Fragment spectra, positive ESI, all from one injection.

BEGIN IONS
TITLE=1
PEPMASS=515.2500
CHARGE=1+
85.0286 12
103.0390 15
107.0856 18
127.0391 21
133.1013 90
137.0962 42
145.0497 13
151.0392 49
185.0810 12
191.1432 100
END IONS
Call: Ion C25H39O11+, likely [M+H]+ of C25H38O11; structure open. Likely class: Saccharolipids. Confidence 0.99. RT = 2.9 min.
Ranked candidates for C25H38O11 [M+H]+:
8% CC1=CC(=O)CC(C)(C)C1C=CC(C)OC1OC(CO)C(O)C(OC(=O)CC(C)(O)CC(=O)O)C1O (in silico)
7% CC1=CC(=O)CC(C)(C)C1C=CC(C)OC1OC(COC(=O)CC(C)(O)CC(=O)O)C(O)C(O)C1O (in silico)
85% none of these
Fragment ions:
85.0286 C4H5O2+
103.0390 C4H7O3+
107.0856 C8H11+
127.0391 C6H7O3+
137.0962 C9H13O+
145.0497 C6H9O4+
151.0392 C8H7O3+
185.0810 C9H13O4+
191.1432 C13H19O+

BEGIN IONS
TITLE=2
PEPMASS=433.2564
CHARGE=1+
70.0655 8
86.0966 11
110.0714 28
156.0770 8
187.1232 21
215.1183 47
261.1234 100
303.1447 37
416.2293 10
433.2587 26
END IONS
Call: Ion C21H33N6O4+, likely [M+H]+ of C21H32N6O4; structure open. Confidence 0.90. RT = 3.0 min.
Fragment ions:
70.0655 C4H8N+
86.0966 C5H12N+
110.0714 C5H8N3+
156.0770 C6H10N3O2+
187.1232 C12H15N2+
215.1183 C13H15N2O+
261.1234 C14H17N2O3+
303.1447 C15H19N4O3+
416.2293 C21H30N5O4+ (NH3 lost)
433.2587 C21H33N6O4+ precursor

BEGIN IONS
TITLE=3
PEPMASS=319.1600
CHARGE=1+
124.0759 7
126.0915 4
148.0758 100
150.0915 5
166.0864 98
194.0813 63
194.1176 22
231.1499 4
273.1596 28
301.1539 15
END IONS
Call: No confident match or formula. RT = 3.1 min

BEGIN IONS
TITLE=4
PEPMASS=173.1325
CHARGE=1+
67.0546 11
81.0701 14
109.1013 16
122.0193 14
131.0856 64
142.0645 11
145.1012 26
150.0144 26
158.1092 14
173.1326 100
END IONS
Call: The ion is C13H17+. Confidence 0.98. RT = 3.1 min.
Fragment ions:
67.0546 C5H7+
81.0701 C6H9+ (C7H8 lost)
109.1013 C8H13+ (C5H4 lost)
131.0856 C10H11+ (C3H6 lost)
145.1012 C11H13+ (C2H4 lost)
158.1092 C12H14+•
173.1326 C13H17+ precursor

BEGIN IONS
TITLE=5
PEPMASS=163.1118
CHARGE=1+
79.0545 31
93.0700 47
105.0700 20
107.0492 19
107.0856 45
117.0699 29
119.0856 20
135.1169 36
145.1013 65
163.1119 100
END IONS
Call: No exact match. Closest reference: Dihydrojasmonic Acid, CCCCCC1C(=O)CCC1CC(=O)O ([M+H-2H2O]+ 177.1274), shifted by -14.0157 (-CH2). That gives C11H15O+. Treat the relationship as a lead only. RT = 3.4 min.
Fragment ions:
79.0545 C6H7+ (C5H8O lost)
93.0700 C7H9+ (C4H6O lost)
105.0700 C8H9+ (C3H6O lost)
107.0492 C7H7O+ (C4H8 lost)
107.0856 C8H11+ (C3H4O lost)
117.0699 C9H9+ (C2H6O lost)
119.0856 C9H11+ (C2H4O lost)
135.1169 C10H15+ (CO lost)
145.1013 C11H13+ (H2O lost)
163.1119 C11H15O+ precursor

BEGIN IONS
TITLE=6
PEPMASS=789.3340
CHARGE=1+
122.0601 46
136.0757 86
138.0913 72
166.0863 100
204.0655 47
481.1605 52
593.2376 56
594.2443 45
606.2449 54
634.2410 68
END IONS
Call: Ion C41H49N4O12+, likely [M+H]+ of C41H48N4O12; structure open. Likely class: Tetrapyrroles and derivatives. Confidence 0.92. RT = 3.5 min.
Fragment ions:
122.0601 C7H8NO+
136.0757 C8H10NO+
138.0913 C8H12NO+
166.0863 C9H12NO2+
204.0655 C11H10NO3+
481.1605 C25H25N2O8+
594.2443 C31H36N3O9+
606.2449 C32H36N3O9+

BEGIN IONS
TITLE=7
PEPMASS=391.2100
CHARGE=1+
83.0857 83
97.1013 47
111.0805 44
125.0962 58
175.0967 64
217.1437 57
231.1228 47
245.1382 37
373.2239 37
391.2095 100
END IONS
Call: The ion is C22H31O6+. Confidence 0.93. RT = 3.5 min.
Fragment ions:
83.0857 C6H11+
97.1013 C7H13+
111.0805 C7H11O+
175.0967 C8H15O4+
217.1437 C11H21O4+
231.1228 C11H19O5+
245.1382 C12H21O5+
391.2095 C22H31O6+ precursor

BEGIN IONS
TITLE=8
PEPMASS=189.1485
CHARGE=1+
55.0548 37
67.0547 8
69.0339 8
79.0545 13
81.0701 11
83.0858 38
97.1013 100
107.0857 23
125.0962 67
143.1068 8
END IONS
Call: Ion C10H21O3+, likely [M+H]+ of C10H20O3; structure open. Likely class: Fatty Acyls. Confidence 0.97. RT = 3.6 min.
Fragment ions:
55.0548 C4H7+
67.0547 C5H7+
69.0339 C4H5O+
79.0545 C6H7+
81.0701 C6H9+
83.0858 C6H11+
97.1013 C7H13+ (C3H8O3 lost)
107.0857 C8H11+ (C2H10O3 lost)
143.1068 C8H15O2+ (C2H6O lost)

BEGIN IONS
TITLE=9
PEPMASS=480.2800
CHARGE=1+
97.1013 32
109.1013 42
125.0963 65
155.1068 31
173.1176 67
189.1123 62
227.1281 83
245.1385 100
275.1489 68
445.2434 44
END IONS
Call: The ion is C22H42NO10+. Confidence 1.00. RT = 3.7 min.
Fragment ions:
97.1013 C7H13+
109.1013 C8H13+
155.1068 C9H15O2+
173.1176 C9H17O3+
189.1123 C9H17O4+
227.1281 C12H19O4+
245.1385 C12H21O5+
275.1489 C13H23O6+
445.2434 C22H37O9+ (H2O + NH3 lost)

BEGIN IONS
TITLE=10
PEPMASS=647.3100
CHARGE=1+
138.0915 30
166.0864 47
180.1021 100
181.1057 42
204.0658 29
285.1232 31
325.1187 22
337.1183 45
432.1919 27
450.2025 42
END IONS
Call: Ion C35H43N4O8+, likely [M+H]+ of C35H42N4O8; structure open. Likely class: Tetrapyrroles and derivatives. Confidence 0.94. RT = 3.8 min.
Ranked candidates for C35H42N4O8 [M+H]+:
13% CCC1=C(C)C(Cc2[nH]c(C3c4[nH]c(Cc5[nH]c(C=O)c(C)c5CCO)c(C)c4C(=O)C3C(=O)OC)c(CCC(=O)O)c2C)NC1=O (in silico)
6% C=CC1=C(C)C(Cc2[nH]c(C3c4[nH]c(CC5(CO)NC(=O)C(C)=C5CC)c(C)c4C(=O)C3C(=O)OC)c(CCC(=O)O)c2C)NC1=O
81% none of these
Fragment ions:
138.0915 C8H12NO+
166.0864 C9H12NO2+
180.1021 C10H14NO2+
204.0658 C11H10NO3+
285.1232 C16H17N2O3+
325.1187 C18H17N2O4+
337.1183 C19H17N2O4+
432.1919 C25H26N3O4+
450.2025 C25H28N3O5+

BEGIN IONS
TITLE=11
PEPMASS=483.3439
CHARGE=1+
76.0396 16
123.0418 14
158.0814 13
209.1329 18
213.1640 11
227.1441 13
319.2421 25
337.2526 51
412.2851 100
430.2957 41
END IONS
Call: Formula C26H43NO6, ion [M+NH4]+. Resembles glycocholic acid (CC(CCC(=O)NCC(=O)O)C1CCC2C3C(O)CC4CC(O)CCC4(C)C3CC(O)C12C) but not peak for peak; possibly an isomer. (Lipids and lipid-like molecules / Steroids and steroid derivatives). RT = 3.9 min.
Fragment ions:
76.0396 C2H6NO2+
158.0814 C7H12NO3+
209.1329 C16H17+
213.1640 C16H21+
227.1441 C16H19O+
319.2421 C24H31+
337.2526 C24H33O+
412.2851 C26H38NO3+ (H9NO3 lost)
430.2957 C26H40NO4+ (2 H2O + NH3 lost)

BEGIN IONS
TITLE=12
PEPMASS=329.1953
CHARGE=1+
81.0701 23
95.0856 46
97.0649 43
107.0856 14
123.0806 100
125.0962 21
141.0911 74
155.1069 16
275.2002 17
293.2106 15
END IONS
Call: Ion formula probably C17H29O6+. Confidence 0.87. RT = 4.0 min.
Fragment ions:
81.0701 C6H9+
95.0856 C7H11+
97.0649 C6H9O+
107.0856 C8H11+
141.0911 C8H13O2+
155.1069 C9H15O2+

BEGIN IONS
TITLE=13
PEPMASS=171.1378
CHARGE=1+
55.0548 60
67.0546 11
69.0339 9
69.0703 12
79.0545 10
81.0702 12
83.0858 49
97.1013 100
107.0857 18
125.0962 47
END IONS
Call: The ion is C10H19O2+. May be an in-source fragment. Confidence 1.00. RT = 4.0 min.
Fragment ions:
55.0548 C4H7+
67.0546 C5H7+
69.0339 C4H5O+
69.0703 C5H9+
79.0545 C6H7+ (C4H12O2 lost)
81.0702 C6H9+ (C4H10O2 lost)
83.0858 C6H11+ (C4H8O2 lost)
97.1013 C7H13+ (C3H6O2 lost)
107.0857 C8H11+ (C2H8O2 lost)

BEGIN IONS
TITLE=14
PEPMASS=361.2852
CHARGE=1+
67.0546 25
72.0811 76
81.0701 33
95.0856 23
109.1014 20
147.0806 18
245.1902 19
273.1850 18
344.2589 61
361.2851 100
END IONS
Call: Ion formula probably C22H37N2O2+. Confidence 0.52. RT = 4.0 min.
Fragment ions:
67.0546 C5H7+
72.0811 C4H10N+
81.0701 C6H9+
95.0856 C7H11+
109.1014 C8H13+
147.0806 C10H11O+
245.1902 C17H25O+
273.1850 C18H25O2+ (C4H12N2 lost)
344.2589 C22H34NO2+ (NH3 lost)
361.2851 C22H37N2O2+ precursor

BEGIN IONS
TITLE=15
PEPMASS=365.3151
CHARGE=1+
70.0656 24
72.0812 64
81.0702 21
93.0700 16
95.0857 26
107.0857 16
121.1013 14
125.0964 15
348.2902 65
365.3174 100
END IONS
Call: Ion formula probably C22H41N2O2+. Another ion of the same compound would help confirm this. Confidence 0.80. RT = 4.0 min.
Fragment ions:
70.0656 C4H8N+
72.0812 C4H10N+
81.0702 C6H9+
93.0700 C7H9+
95.0857 C7H11+
107.0857 C8H11+
348.2902 C22H38NO2+ (NH3 lost)
365.3174 C22H41N2O2+ precursor

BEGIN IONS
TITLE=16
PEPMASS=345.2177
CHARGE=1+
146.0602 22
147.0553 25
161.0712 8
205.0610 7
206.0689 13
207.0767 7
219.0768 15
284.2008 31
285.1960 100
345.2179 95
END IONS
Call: Ion C20H29N2O3+, likely [M+H]+ of C20H28N2O3; structure open. Confidence 0.86. RT = 4.4 min.
Fragment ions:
146.0602 C9H8NO+
147.0553 C8H7N2O+
161.0712 C9H9N2O+
205.0610 C10H9N2O3+
206.0689 C10H10N2O3+•
207.0767 C10H11N2O3+
219.0768 C11H11N2O3+
284.2008 C19H26NO+ (CH3NO2 lost)
285.1960 C18H25N2O+ (C2H4O2 lost)
345.2179 C20H29N2O3+ precursor

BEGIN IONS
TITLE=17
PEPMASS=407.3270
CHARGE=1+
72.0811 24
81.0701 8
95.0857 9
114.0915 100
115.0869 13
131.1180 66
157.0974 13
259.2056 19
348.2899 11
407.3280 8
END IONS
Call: The ion is C24H43N2O3+. Confidence 0.92. RT = 4.5 min.
Fragment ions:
72.0811 C4H10N+
81.0701 C6H9+
95.0857 C7H11+
114.0915 C6H12NO+
115.0869 C5H11N2O+
131.1180 C6H15N2O+
157.0974 C7H13N2O2+
259.2056 C18H27O+
348.2899 C22H38NO2+ (C2H5NO lost)
407.3280 C24H43N2O3+ precursor

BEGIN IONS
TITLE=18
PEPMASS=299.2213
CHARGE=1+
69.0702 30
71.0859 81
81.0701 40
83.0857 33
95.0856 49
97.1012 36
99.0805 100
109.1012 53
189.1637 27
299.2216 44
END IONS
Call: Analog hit: MG 12:0 | [M+H-H2O]+ | delta +42.0106 | +C2H2O. That gives C17H31O4+. Treat the relationship as a lead only. RT = 4.6 min.
Fragment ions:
69.0702 C5H9+
71.0859 C5H11+
81.0701 C6H9+
83.0857 C6H11+
95.0856 C7H11+
97.1012 C7H13+
99.0805 C6H11O+
109.1012 C8H13+
299.2216 C17H31O4+ precursor

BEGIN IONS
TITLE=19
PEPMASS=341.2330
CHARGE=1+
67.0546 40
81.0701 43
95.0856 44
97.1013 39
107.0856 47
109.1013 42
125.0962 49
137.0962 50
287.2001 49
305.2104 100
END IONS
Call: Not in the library, but it fragments like FA 18:2;O offset by +43.9898 = +CO2. Likely C19H32O5, observed as [M+H]+. The formula is firmer than the structure. RT = 4.6 min.
Fragment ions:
67.0546 C5H7+
81.0701 C6H9+
95.0856 C7H11+
97.1013 C7H13+
107.0856 C8H11+
109.1013 C8H13+
287.2001 C19H27O2+ (3 H2O lost)
305.2104 C19H29O3+ (2 H2O lost)

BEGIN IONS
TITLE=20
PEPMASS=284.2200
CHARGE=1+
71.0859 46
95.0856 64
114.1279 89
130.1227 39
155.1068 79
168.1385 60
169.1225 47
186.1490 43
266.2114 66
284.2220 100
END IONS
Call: The ion is C16H30NO3+. Confidence 0.99. RT = 4.8 min.
Fragment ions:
71.0859 C5H11+
95.0856 C7H11+
114.1279 C7H16N+
130.1227 C7H16NO+
155.1068 C9H15O2+
168.1385 C10H18NO+
169.1225 C10H17O2+
186.1490 C10H20NO2+ (C6H10O lost)
266.2114 C16H28NO2+ (H2O lost)
284.2220 C16H30NO3+ precursor

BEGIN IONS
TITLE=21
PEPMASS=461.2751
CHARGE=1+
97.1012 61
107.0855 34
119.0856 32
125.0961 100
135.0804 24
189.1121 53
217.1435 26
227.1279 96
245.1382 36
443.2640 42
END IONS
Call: Ion C23H41O9+, likely [M+H]+ of C23H40O9; structure open. Likely class: Glycerolipids. Confidence 0.98. RT = 4.9 min.
Fragment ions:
97.1012 C7H13+
107.0855 C8H11+
119.0856 C9H11+
135.0804 C9H11O+
189.1121 C9H17O4+
217.1435 C11H21O4+
227.1279 C12H19O4+
245.1382 C12H21O5+
443.2640 C23H39O8+ (H2O lost)

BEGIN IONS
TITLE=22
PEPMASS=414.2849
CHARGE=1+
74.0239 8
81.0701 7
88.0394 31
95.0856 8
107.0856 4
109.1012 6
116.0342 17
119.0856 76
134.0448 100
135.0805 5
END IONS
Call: Ion C22H40NO6+, likely [M+H]+ of C22H39NO6; structure open. Likely class: Carboxylic acids and derivatives. Confidence 0.97. RT = 4.9 min.
Fragment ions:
74.0239 C2H4NO2+
81.0701 C6H9+
88.0394 C3H6NO2+
95.0856 C7H11+
107.0856 C8H11+
109.1012 C8H13+
116.0342 C4H6NO3+
119.0856 C9H11+
134.0448 C4H8NO4+
135.0805 C9H11O+

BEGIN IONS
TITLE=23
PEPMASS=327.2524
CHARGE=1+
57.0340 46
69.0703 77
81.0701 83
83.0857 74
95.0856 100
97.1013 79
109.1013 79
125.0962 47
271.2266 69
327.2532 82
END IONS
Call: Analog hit: MG 18:1 | [M+H]+ | delta -30.0470 | -C2H6. So [M+H]+ of C19H34O4. The link is tentative. RT = 5.0 min.
Fragment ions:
57.0340 C3H5O+
69.0703 C5H9+
81.0701 C6H9+
83.0857 C6H11+
95.0856 C7H11+
97.1013 C7H13+
109.1013 C8H13+
327.2532 C19H35O4+ precursor

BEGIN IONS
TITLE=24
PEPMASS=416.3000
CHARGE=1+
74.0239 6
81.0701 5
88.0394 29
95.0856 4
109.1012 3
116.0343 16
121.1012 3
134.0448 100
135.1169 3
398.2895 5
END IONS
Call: Ion C22H42NO6+, likely [M+H]+ of C22H41NO6; structure open. Likely class: Carboxylic acids and derivatives. Confidence 0.99. RT = 5.1 min.
Ranked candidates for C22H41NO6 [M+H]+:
46% 2-(12-hydroxyoctadecanoylamino)butanedioic acid, CCCCCCC(O)CCCCCCCCCCC(=O)NC(CC(=O)O)C(=O)O
3% 3-hydroxyoctadecanoyl aspartic acid, CCCCCCCCCCCCCCCC(O)CC(=O)NC(CC(=O)O)C(=O)O (in silico)
51% none of these
Fragment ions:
74.0239 C2H4NO2+
81.0701 C6H9+
88.0394 C3H6NO2+
95.0856 C7H11+
116.0343 C4H6NO3+
134.0448 C4H8NO4+
398.2895 C22H40NO5+ (H2O lost)

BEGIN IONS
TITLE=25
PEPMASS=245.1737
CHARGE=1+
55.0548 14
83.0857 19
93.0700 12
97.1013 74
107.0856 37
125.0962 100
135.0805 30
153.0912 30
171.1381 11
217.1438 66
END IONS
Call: Putatively Diethyl azelate (C13H24O4, [M+H]+): C(CCCCC(=O)OCC)CCC(=O)OCC. Class: Lipids and lipid-like molecules / Fatty Acyls. RT = 5.1 min.
Fragment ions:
83.0857 C6H11+
93.0700 C7H9+
97.1013 C7H13+
107.0856 C8H11+
171.1381 C10H19O2+ from *CCCCCCCC(=O)OCC
217.1438 C11H21O4+ (C2H4 lost)

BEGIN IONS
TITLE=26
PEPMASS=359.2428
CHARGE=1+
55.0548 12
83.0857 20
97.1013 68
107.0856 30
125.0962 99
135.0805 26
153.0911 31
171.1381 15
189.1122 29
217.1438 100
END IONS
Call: Ion C19H35O6+, likely [M+H]+ of C19H34O6; structure open. Likely class: Fatty Acyls. Confidence 0.96. RT = 5.1 min.
Ranked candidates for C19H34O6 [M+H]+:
15% CCOC(=O)CCCCCCCC(=O)OCCCCCCCC(=O)O (in silico)
4% CCOC(=O)CCCCCCCOC(=O)CCCCCCCC(=O)O (in silico)
81% none of these
Fragment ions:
55.0548 C4H7+
83.0857 C6H11+
97.1013 C7H13+
107.0856 C8H11+
135.0805 C9H11O+
153.0911 C9H13O2+
171.1381 C10H19O2+
189.1122 C9H17O4+
217.1438 C11H21O4+

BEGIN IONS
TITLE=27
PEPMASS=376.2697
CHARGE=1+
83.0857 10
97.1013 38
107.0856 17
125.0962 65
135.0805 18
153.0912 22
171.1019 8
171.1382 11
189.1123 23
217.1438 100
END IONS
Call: Ion C19H38NO6+, likely [M+NH4]+ of C19H34O6; structure open. Confidence 0.97. RT = 5.1 min.
Ranked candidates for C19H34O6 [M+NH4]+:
17% CCOC(=O)CCCCCCCC(=O)OCCCCCCCC(=O)O (in silico)
3% CCOC(=O)CCCCCCCOC(=O)CCCCCCCC(=O)O (in silico)
80% none of these
Fragment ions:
83.0857 C6H11+
97.1013 C7H13+
107.0856 C8H11+
135.0805 C9H11O+
153.0912 C9H13O2+
171.1019 C9H15O3+
171.1382 C10H19O2+
189.1123 C9H17O4+
217.1438 C11H21O4+

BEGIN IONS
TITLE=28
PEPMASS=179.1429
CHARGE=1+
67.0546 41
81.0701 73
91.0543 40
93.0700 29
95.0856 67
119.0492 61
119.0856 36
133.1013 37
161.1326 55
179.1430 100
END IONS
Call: The ion is C12H19O+. Confidence 1.00. RT = 5.3 min.
Ranked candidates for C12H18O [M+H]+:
11% 2-(cyclohexen-1-yl)cyclohexan-1-one, O=C1CCCCC1C1=CCCCC1
89% none of these
Fragment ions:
67.0546 C5H7+
81.0701 C6H9+ (C6H10O lost)
91.0543 C7H7+ (C5H12O lost)
93.0700 C7H9+ (C5H10O lost)
95.0856 C7H11+ (C5H8O lost)
119.0856 C9H11+ (C3H8O lost)
161.1326 C12H17+ (H2O lost)
179.1430 C12H19O+ precursor

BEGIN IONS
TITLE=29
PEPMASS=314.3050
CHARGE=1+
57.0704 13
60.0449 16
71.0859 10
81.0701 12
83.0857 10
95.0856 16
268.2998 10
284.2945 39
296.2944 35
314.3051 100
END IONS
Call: The ion is C19H40NO2+. Confidence 1.00. RT = 5.3 min.
Ranked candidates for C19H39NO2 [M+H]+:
10% 2-amino-1-hydroxynonadecan-3-one, CCCCCCCCCCCCCCCCC(=O)C(N)CO
90% none of these
Fragment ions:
57.0704 C4H9+
60.0449 C2H6NO+
71.0859 C5H11+
81.0701 C6H9+
83.0857 C6H11+
95.0856 C7H11+
268.2998 C18H38N+ (CH2O2 lost)
284.2945 C18H38NO+ (CH2O lost)
296.2944 C19H38NO+ (H2O lost)
314.3051 C19H40NO2+ precursor

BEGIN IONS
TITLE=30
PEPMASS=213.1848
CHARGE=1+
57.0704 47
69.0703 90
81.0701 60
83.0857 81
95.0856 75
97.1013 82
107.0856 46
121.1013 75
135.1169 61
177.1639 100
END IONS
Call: The ion is C13H25O2+. Confidence 1.00. RT = 5.4 min.
Ranked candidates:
4% 13-Hydroxytridecanoic acid, O=C(O)CCCCCCCCCCCCO as [M+H-H2O]+
4% delta-Tridecalactone, CCCCCCCCC1CCCC(=O)O1 as [M+H]+
3% 8-hydroxytridecanoic acid, CCCCCC(O)CCCCCCC(=O)O as [M+H-H2O]+
89% none of these
Fragment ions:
57.0704 C4H9+
69.0703 C5H9+
81.0701 C6H9+
83.0857 C6H11+
95.0856 C7H11+
97.1013 C7H13+
107.0856 C8H11+
135.1169 C10H15+ (C3H10O2 lost)
177.1639 C13H21+ (2 H2O lost)

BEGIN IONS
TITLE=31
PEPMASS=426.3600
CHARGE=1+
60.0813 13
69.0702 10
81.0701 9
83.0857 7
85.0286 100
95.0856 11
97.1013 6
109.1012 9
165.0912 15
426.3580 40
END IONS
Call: [M+H]+ of CAR 18:1, C25H47NO4 (rule-based lipid annotation). RT = 5.5 min.
Fragment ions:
60.0813 C3H10N+
69.0702 C5H9+
81.0701 C6H9+
83.0857 C6H11+
85.0286 C4H5O2+
95.0856 C7H11+
97.1013 C7H13+
109.1012 C8H13+
165.0912 C10H13O2+
426.3580 C25H48NO4+ precursor

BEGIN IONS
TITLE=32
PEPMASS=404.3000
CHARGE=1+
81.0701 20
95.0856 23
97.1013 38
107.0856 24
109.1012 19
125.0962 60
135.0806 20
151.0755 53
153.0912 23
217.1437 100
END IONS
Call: Ion C21H42NO6+, likely [M+NH4]+ of C21H38O6; structure open. Likely class: Fatty Acyls. Confidence 0.92. RT = 5.5 min.
Ranked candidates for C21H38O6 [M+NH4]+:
12% CCOC(=O)CCCCCCCOC(=O)CCCCCCCC(=O)OCC (in silico)
7% CCOC(=O)CCCCCCCC(=O)OCCCCCCCCCC(=O)O (in silico)
81% none of these
Fragment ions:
81.0701 C6H9+
95.0856 C7H11+
97.1013 C7H13+
107.0856 C8H11+
109.1012 C8H13+
135.0806 C9H11O+
151.0755 C9H11O2+
153.0912 C9H13O2+
217.1437 C11H21O4+

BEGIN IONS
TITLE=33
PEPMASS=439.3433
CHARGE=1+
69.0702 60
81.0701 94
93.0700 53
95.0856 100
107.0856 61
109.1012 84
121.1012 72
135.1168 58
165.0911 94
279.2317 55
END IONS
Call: Formula only (level 4): C26H46O5, [M+H]+. RT = 5.6 min.
Fragment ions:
69.0702 C5H9+
81.0701 C6H9+
93.0700 C7H9+
95.0856 C7H11+
107.0856 C8H11+
109.1012 C8H13+
135.1168 C10H15+
165.0911 C10H13O2+
279.2317 C18H31O2+

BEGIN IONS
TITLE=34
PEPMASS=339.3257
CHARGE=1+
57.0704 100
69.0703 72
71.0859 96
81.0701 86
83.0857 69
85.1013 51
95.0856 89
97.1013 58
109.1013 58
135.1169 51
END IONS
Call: FA 22:1, C22H42O2, [M+H]+ (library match). The chain is known only by its carbons and double bonds. Belongs to fatty acid. RT = 5.8 min.
Fragment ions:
57.0704 C4H9+
69.0703 C5H9+
71.0859 C5H11+
81.0701 C6H9+
83.0857 C6H11+
85.1013 C6H13+
95.0856 C7H11+
97.1013 C7H13+
109.1013 C8H13+
135.1169 C10H15+

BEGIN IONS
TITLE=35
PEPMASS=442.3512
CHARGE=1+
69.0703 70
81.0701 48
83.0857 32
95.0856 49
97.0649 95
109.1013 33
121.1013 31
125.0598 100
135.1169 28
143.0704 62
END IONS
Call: Ion C25H48NO5+, likely [M+NH4]+ of C25H44O5; structure open. Confidence 0.98. RT = 5.8 min.
Fragment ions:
69.0703 C5H9+
81.0701 C6H9+
83.0857 C6H11+
95.0856 C7H11+
97.0649 C6H9O+
109.1013 C8H13+
125.0598 C7H9O2+
135.1169 C10H15+
143.0704 C7H11O3+

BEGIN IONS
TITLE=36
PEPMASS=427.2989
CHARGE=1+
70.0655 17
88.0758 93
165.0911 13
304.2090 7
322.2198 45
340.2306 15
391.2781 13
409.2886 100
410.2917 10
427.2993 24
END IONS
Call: Ion C23H43N2O3S+, likely [M+H]+ of C23H42N2O3S; structure open. Confidence 0.80. RT = 5.8 min.
Fragment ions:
70.0655 C4H8N+
88.0758 C4H10NO+
165.0911 C10H13O2+
322.2198 C19H32NOS+
340.2306 C19H34NO2S+ (C4H9NO lost)
391.2781 C23H39N2OS+ (2 H2O lost)
409.2886 C23H41N2O2S+ (H2O lost)
427.2993 C23H43N2O3S+ precursor

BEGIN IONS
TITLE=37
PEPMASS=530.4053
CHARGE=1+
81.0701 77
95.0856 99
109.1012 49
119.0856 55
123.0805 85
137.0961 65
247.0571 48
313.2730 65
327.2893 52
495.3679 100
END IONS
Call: Ion C29H56NO7+, likely [M+NH4]+ of C29H52O7; structure open. Confidence 0.99. RT = 5.8 min.
Fragment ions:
81.0701 C6H9+
95.0856 C7H11+
109.1012 C8H13+
119.0856 C9H11+
137.0961 C9H13O+
313.2730 C19H37O3+
327.2893 C20H39O3+
495.3679 C29H51O6+ (H2O + NH3 lost)

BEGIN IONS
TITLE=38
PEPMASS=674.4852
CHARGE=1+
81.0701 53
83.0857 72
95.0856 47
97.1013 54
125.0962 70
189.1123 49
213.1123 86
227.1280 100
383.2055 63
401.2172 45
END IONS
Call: The ion is C36H68NO10+. Likely class: Glycerolipids. Confidence 1.00. RT = 5.9 min.
Fragment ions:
81.0701 C6H9+
83.0857 C6H11+
95.0856 C7H11+
97.1013 C7H13+
189.1123 C9H17O4+
213.1123 C11H17O4+
227.1280 C12H19O4+
401.2172 C20H33O8+

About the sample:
Sample origin: Homo sapiens
Instrument: Q Exactive
Method: C18 positive ESI, Q Exactive
Extract: ethanol-water (9:1)
Clinical group: healthy
Material: feces
Dataset: Amerindians UrbanizationGradient
Accession: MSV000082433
